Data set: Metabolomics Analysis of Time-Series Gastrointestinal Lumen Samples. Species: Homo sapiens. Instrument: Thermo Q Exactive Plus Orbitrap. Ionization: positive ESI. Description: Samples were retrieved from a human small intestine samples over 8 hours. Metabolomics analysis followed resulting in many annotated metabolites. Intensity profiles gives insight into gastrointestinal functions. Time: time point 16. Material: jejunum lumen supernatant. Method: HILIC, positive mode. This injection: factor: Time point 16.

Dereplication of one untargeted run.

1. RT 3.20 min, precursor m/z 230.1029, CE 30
72.0447	3	C3H6NO+
74.0602	2	C3H8NO+
81.0337	42	C5H5O+
95.0495	2	C6H7O+
96.0446	8	C5H6NO+
98.0604	5	C5H8NO+
111.0443	2	C6H7O2+
124.0772	3
124.0870	3
129.0547	2	C6H9O3+
140.0708	11	C7H10NO2+
152.0710	6	C8H10NO2+
182.0812	17	C9H12NO3+
187.0998	2
188.0928	2	C8H14NO4+
194.0821	6	C10H12NO3+
212.0926	15	C10H14NO4+
230.1030	100	C10H16NO5+ (precursor)
Result: Best ion formula, uncertain: C10H16NO5+. Estimated probability 0.70.
Candidates for C10H17NO6 [M+H-H2O]+, with the chance of each: C=CC(=O)N(C)C1C(O)OC(CO)C(O)C1O 0.10 | CC(=O)N(C(C)=O)C1COC(CO)C(O)C1O (in silico) 0.05 | none of these 0.85

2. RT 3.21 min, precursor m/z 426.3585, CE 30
60.0811	15	C3H10N+
85.0286	100	C4H5O2+
426.3587	72	C25H48NO4+ (precursor)
Result: [M+H]+ of CAR 18:1, C25H47NO4 (rule-based lipid annotation).

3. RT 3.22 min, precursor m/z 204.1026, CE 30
51.0239	1	C4H3+
74.9203	1
123.0445	1	C7H7O2+
133.0890	2	C9H11N+•
150.8838	1
161.0838	1	C10H11NO+•
169.0507	1
176.1077	1	C11H14NO+
187.0598	1
189.0791	1	C11H11NO2+•
204.1025	100	C12H14NO2+ (precursor)
Result: Ion formula C12H14NO2+; adduct and structure open. Estimated probability 0.95.
Candidates for C12H13NO2 [M+H]+, with the chance of each: 7-(Dimethylamino)-4-methylcoumarin, Cc1cc(=O)oc2cc(N(C)C)ccc12 0.26 | none of these 0.74

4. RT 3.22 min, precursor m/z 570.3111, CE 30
70.0652	14	C4H8N+
121.0649	7	C8H9O+
161.1326	8	C12H17+
255.2110	32	C19H27+
273.2211	3
353.1784	21	C19H29O4S+
365.2859	13	C26H37O+
394.3113	27	C27H40NO+
412.3218	80	C27H42NO2+
430.3308	18
454.3322	10
463.2506	15
472.3441	18	C29H46NO4+
490.3550	3	C29H48NO5+
492.2769	12
510.2890	66	C27H44NO6S+
552.3007	7	C29H46NO7S+
570.3107	100	C29H48NO8S+ (precursor)
Result: Ion C29H48NO8S+, likely [M+H]+ of C29H47NO8S; structure open. Estimated probability 0.96.

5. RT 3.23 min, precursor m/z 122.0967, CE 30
79.0543	2	C6H7+
81.0701	1	C6H9+
107.0733	1	C7H9N+•
122.0967	100	C8H12N+ (precursor)
Result: Ion formula C8H12N+; adduct and structure open. Estimated probability 1.00.

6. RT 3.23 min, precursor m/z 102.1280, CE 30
58.0654	5	C3H8N+
60.0811	37	C3H10N+
72.0807	1
74.0965	12	C4H12N+
102.1279	100	C6H16N+ (precursor)
Result: Ion formula C6H16N+; adduct and structure open. Estimated probability 1.00.

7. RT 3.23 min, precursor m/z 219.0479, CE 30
53.0390	17	C4H5+
74.1013	2
89.0600	4
95.0494	70	C6H7O+
105.0450	21
107.0703	3
141.0007	99	C6H5O2S+
219.0479	100	C12H11O2S+ (precursor)
Result: Ion formula C12H11O2S+; adduct and structure open. Estimated probability 1.00.

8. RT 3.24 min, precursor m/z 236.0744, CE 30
93.0643	5
95.0495	9	C6H7O+
141.0015	10	C6H5O2S+ (piece *S(=O)(=O)c1ccccc1)
200.0700	6
214.8682	6
219.0480	100	C12H11O2S+
Result: [M+NH4]+ of C12H10O2S: Diphenylsulfone, O=S(=O)(c1ccccc1)c1ccccc1. Estimated probability 0.94.
Candidates for C12H10O2S [M+NH4]+, with the chance of each: Diphenylsulfone, O=S(=O)(c1ccccc1)c1ccccc1 0.94 | none of these 0.06

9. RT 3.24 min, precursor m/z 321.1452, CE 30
55.9018	6
174.0783	9
200.9858	12
243.1131	8	C14H15N2O2+
257.1288	96	C15H17N2O2+
258.1137	63	C15H16NO3+
278.2625	8
285.1231	88	C16H17N2O3+
286.1045	12
303.1340	77	C16H19N2O4+
304.1189	100	C16H18NO5+
321.1452	11	C16H21N2O5+ (precursor)
Result: Ion formula C16H21N2O5+; adduct and structure open. Estimated probability 1.00.

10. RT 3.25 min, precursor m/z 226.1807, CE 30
55.0544	12	C4H7+
67.0544	38	C5H7+
81.0701	85	C6H9+
83.0854	28	C6H11+
93.0700	45	C7H9+
95.0857	79	C7H11+
97.0647	14	C6H9O+
107.0856	57	C8H11+
121.1010	34	C9H13+
131.0858	36	C10H11+
163.1483	44	C12H19+
173.1331	98	C13H17+
180.1748	30	C12H22N+
191.1428	44	C13H19O+
199.1465	24
208.0974	12
209.1540	39	C13H21O2+
226.1802	100	C13H24NO2+ (precursor)
Result: Ion formula C13H24NO2+; adduct and structure open. Estimated probability 1.00.

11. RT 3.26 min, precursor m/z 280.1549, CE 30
177.0550	4	C10H9O3+
221.0814	100	C12H13O4+
280.1549	13	C15H22NO4+ (precursor)
Result: Ion C15H22NO4+, likely [M]+ of C15H22NO4; structure open. Class: Cinnamic acids and derivatives. Estimated probability 0.98.
Candidates for C15H22NO4 [M]+, with the chance of each: Feruloylcholine, COc1cc(C=CC(=O)OCC[N+](C)(C)C)ccc1O 0.46 | none of these 0.54

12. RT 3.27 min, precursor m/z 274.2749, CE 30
88.0757	2	C4H10NO+
214.0879	2
256.2639	3	C16H34NO+
274.2749	100	C16H36NO2+ (precursor)
Result: Ion formula C16H36NO2+; adduct and structure open. Estimated probability 1.00.
Candidates, with the chance of each: Palmitic acid, CCCCCCCCCCCCCCCC(=O)O as [M+NH4]+ 0.30 | Lauryldiethanolamine, CCCCCCCCCCCCN(CCO)CCO as [M+H]+ 0.11 | none of these 0.59

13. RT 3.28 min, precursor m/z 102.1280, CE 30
58.0656	5	C3H8N+
60.0811	36	C3H10N+
72.0810	1
74.0602	1
74.0966	9	C4H12N+
102.1279	100	C6H16N+ (precursor)
Result: Ion formula C6H16N+; adduct and structure open. Estimated probability 1.00.

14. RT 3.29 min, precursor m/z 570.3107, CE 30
70.0652	12	C4H8N+
161.1326	6	C12H17+
255.2114	25	C19H27+
258.9319	4
273.2218	4	C19H29O+
353.1793	22	C19H29O4S+
365.2833	14
383.2966	5	C26H39O2+
394.3116	24	C27H40NO+
412.3209	90	C27H42NO2+
430.3315	20	C27H44NO3+
454.3322	7
463.2513	14	C26H39O5S+
472.3406	16
492.2781	6	C27H42NO5S+
510.2899	68	C27H44NO6S+
552.3025	3
570.3117	100	C29H48NO8S+ (precursor)
Result: Ion C29H48NO8S+, likely [M+H]+ of C29H47NO8S; structure open. Estimated probability 0.96.

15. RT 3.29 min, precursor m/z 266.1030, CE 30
163.0754	5	C10H11O2+
177.0551	5	C10H9O3+
191.0707	100	C11H11O3+
Result: Ion formula C13H16NO5+; adduct and structure open. Estimated probability 0.99.

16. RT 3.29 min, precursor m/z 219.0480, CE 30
53.0390	17	C4H5+
77.0388	3
95.0493	67	C6H7O+
105.0450	25
141.0007	100	C6H5O2S+
219.0479	87	C12H11O2S+ (precursor)
Result: Ion formula C12H11O2S+; adduct and structure open. Estimated probability 1.00.

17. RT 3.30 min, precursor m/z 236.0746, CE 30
141.0006	12	C6H5O2S+
145.1502	5
218.0816	5
219.0480	100	C12H11O2S+
Result: Ion formula C12H14NO2S+; adduct and structure open. Estimated probability 0.92.

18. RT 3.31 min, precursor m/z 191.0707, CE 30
79.0546	1
103.0545	1
105.0699	2	C8H9+
132.0572	2
133.0648	2	C9H9O+
148.0522	9	C9H8O2+•
160.0520	4	C10H8O2+•
163.0757	36	C10H11O2+
176.0471	4	C10H8O3+•
191.0706	100	C11H11O3+ (precursor)
Result: Ion formula C11H11O3+; adduct and structure open. Estimated probability 1.00.

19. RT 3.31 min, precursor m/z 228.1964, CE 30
67.0545	22	C5H7+
69.0701	21	C5H9+
72.0808	15	C4H10N+
81.0700	36	C6H9+
83.0858	34	C6H11+
95.0857	100	C7H11+
97.0650	9	C6H9O+
97.1014	31	C7H13+
109.1015	56	C8H13+
119.0862	16	C9H11+
133.1014	14	C10H13+
141.0009	23
151.1482	9	C11H19+
175.1487	72	C13H19+
183.1136	38
193.1595	37	C13H21O+
211.1691	16	C13H23O2+
228.1970	21	C13H26NO2+ (precursor)
Result: Ion formula C13H26NO2+; adduct and structure open. Class: Fatty Acyls. Estimated probability 1.00.

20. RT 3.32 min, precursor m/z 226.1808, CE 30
67.0544	32	C5H7+
79.0542	10	C6H7+
81.0701	90	C6H9+
83.0855	31	C6H11+
93.0699	33	C7H9+
95.0858	82	C7H11+
97.1010	10	C7H13+
107.0856	55	C8H11+
121.1016	28	C9H13+
131.0856	41	C10H11+
149.1330	25	C11H17+
163.1487	38	C12H19+
173.1326	100	C13H17+
180.1751	41	C12H22N+
191.1435	27	C13H19O+
208.0959	10
209.1545	42	C13H21O2+
226.1800	79	C13H24NO2+ (precursor)
Result: Ion formula C13H24NO2+; adduct and structure open. Estimated probability 1.00.
